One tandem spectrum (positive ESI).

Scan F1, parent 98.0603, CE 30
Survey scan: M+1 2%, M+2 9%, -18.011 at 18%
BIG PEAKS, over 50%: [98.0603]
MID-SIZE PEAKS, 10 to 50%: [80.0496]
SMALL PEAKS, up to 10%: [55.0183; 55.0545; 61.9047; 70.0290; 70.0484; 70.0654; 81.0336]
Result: Ion formula C5H8NO+; adduct and structure open. tR 95 s.

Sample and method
Source: Homo sapiens
MS platform: Thermo Q Exactive Plus Orbitrap
Method: HILIC, positive mode
Material: jejunum lumen supernatant
Time: time point 3
Sample metadata: factor: Time point 3
Dataset: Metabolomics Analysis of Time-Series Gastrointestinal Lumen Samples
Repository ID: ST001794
